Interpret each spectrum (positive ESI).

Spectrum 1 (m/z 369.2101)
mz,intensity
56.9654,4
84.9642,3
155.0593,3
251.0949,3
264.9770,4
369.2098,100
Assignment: Not annotated. It comes off at 478 s.

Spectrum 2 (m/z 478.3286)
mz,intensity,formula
57.0704,8,C4H9+
71.0734,5,
71.0859,25,C5H11+
86.0965,100,C5H12N+
124.9996,21,C2H6O4P+
163.0156,36,C5H8O4P+
184.0733,23,C5H15NO4P+
213.0157,19,
353.3187,5,
419.2524,10,
478.3290,89,C24H49NO6P+ precursor
Assignment: Ion formula C24H49NO6P+; adduct and structure open. Likely class: Glycerophospholipids. (p = 1.00). It comes off at 482 s.

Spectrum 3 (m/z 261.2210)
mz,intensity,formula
57.0701,3,C4H9+
67.0546,14,C5H7+ (loss of C13H22O)
69.0701,4,C5H9+ (loss of C13H20O)
79.0544,5,C6H7+ (loss of C12H22O)
81.0699,22,C6H9+ (loss of C12H20O)
83.0858,4,C6H11+ (loss of C12H18O)
91.0542,3,C7H7+ (loss of C11H22O)
93.0698,12,C7H9+ (loss of C11H20O)
95.0856,19,C7H11+ (loss of C11H18O)
105.0696,3,C8H9+ (loss of C10H20O)
107.0856,11,C8H11+ (loss of C10H18O)
109.1010,20,C8H13+ (loss of C10H16O)
113.0965,2,C7H13O+ (loss of C11H16)
119.0852,9,C9H11+ (loss of C9H18O)
121.1010,16,C9H13+ (loss of C9H16O)
123.1164,3,C9H15+ (loss of C9H14O)
125.0956,3,C8H13O+ (loss of C10H16)
131.0853,4,C10H11+ (loss of C8H18O)
133.1011,9,C10H13+ (loss of C8H16O)
135.1164,23,C10H15+ (loss of C8H14O)
137.1324,4,C10H17+ (loss of C8H12O)
145.1014,3,C11H13+ (loss of C7H16O)
147.1168,10,C11H15+ (loss of C7H14O)
149.0956,3,C10H13O+ (loss of C8H16)
149.1320,11,C11H17+ (loss of C7H12O)
159.1167,4,C12H15+ (loss of C6H14O)
161.1321,10,C12H17+ (loss of C6H12O)
163.1117,11,C11H15O+ (loss of C7H14)
163.1481,10,C12H19+ (loss of C6H10O)
173.1328,4,C13H17+ (loss of C5H12O)
175.1483,3,C13H19+ (loss of C5H10O)
177.1279,3,C12H17O+ (loss of C6H12)
187.1479,5,C14H19+ (loss of C4H10O)
233.2270,4,C17H29+ (loss of CO)
243.2099,35,C18H27+ (loss of H2O)
261.2210,100,C18H29O+ precursor
Assignment: Ion formula C18H29O+; adduct and structure open. Likely class: Fatty Acyls. (p = 1.00). It comes off at 486 s.

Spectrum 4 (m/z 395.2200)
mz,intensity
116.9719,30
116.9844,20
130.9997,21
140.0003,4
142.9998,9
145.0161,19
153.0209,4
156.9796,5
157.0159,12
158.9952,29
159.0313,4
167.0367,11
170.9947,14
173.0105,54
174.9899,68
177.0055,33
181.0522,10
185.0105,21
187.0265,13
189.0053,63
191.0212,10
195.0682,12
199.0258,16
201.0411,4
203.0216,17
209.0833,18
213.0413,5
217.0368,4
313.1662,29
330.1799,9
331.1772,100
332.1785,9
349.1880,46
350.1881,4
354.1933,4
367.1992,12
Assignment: Unknown. It comes off at 495 s.

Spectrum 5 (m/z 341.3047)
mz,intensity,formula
57.0339,8,C3H5O+
57.0703,49,C4H9+
69.0702,8,C5H9+
71.0857,41,C5H11+
76.0589,6,
85.1012,13,C6H13+
95.0854,13,C7H11+
109.1014,8,C8H13+
165.8789,6,
183.0500,5,
191.0014,11,
341.3051,100,C21H41O3+ precursor
Assignment: Ion formula C21H41O3+; adduct and structure open. Likely class: Glycerolipids. (p = 1.00). It comes off at 500 s.

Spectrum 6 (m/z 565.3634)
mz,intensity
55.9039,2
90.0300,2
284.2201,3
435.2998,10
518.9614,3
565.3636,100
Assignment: Unknown. It comes off at 502 s.

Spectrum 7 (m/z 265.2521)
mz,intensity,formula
55.0547,18,C4H7+
57.0339,2,C3H5O+
57.0704,17,C4H9+
67.0546,19,C5H7+ (loss of C13H26O)
69.0702,36,C5H9+ (loss of C13H24O)
71.0494,3,C4H7O+ (loss of C14H26)
71.0857,4,C5H11+ (loss of C13H22O)
72.9611,2,
79.0543,8,C6H7+ (loss of C12H26O)
81.0700,33,C6H9+ (loss of C12H24O)
83.0856,36,C6H11+ (loss of C12H22O)
85.0645,3,C5H9O+ (loss of C13H24)
85.1012,3,C6H13+ (loss of C12H20O)
93.0697,12,C7H9+ (loss of C11H24O)
95.0855,41,C7H11+ (loss of C11H22O)
97.0649,3,C6H9O+ (loss of C12H24)
97.1012,40,C7H13+ (loss of C11H20O)
99.0802,2,C6H11O+ (loss of C12H22)
107.0853,16,C8H11+ (loss of C10H22O)
109.1011,23,C8H13+ (loss of C10H20O)
111.0796,2,C7H11O+ (loss of C11H22)
111.1167,13,C8H15+ (loss of C10H18O)
121.1012,25,C9H13+ (loss of C9H20O)
123.1165,10,C9H15+ (loss of C9H18O)
125.0959,2,C8H13O+ (loss of C10H20)
135.1168,27,C10H15+ (loss of C8H18O)
137.1324,8,C10H17+ (loss of C8H16O)
149.1323,21,C11H17+ (loss of C7H16O)
151.1480,3,C11H19+ (loss of C7H14O)
153.1274,2,C10H17O+ (loss of C8H16)
163.1481,12,C12H19+ (loss of C6H14O)
165.1631,3,C12H21+ (loss of C6H12O)
177.1632,10,C13H21+ (loss of C5H12O)
191.1796,3,C14H23+ (loss of C4H10O)
247.2418,32,C18H31+ (loss of H2O)
265.2522,100,C18H33O+ precursor
Assignment: Ion formula C18H33O+; adduct and structure open. Likely class: Fatty Acyls. (p = 1.00). It comes off at 503 s.

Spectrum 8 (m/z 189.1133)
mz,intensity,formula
148.0868,19,C8H10N3+ (loss of C2H3N)
149.0224,7,
172.0869,13,C10H10N3+ (loss of NH3)
189.1137,100,C10H13N4+ precursor
Assignment: Ion formula C10H13N4+; adduct and structure open. (p = 1.00). It comes off at 504 s.

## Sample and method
Source: Mus musculus
Acquired on: Q Exactive
Preparation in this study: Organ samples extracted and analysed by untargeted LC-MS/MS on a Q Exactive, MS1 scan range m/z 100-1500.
Sex: female
Material: heart
Dataset: ABX 3D Mouse Plates 22-28
Keywords: 3DMouse
Accession: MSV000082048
